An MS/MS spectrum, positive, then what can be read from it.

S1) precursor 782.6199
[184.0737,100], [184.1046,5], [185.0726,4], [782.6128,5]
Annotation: Ion C45H85NO7P+, likely [M+H]+ of C45H84NO7P; structure open. (p = 0.92). RT = 14.6 min
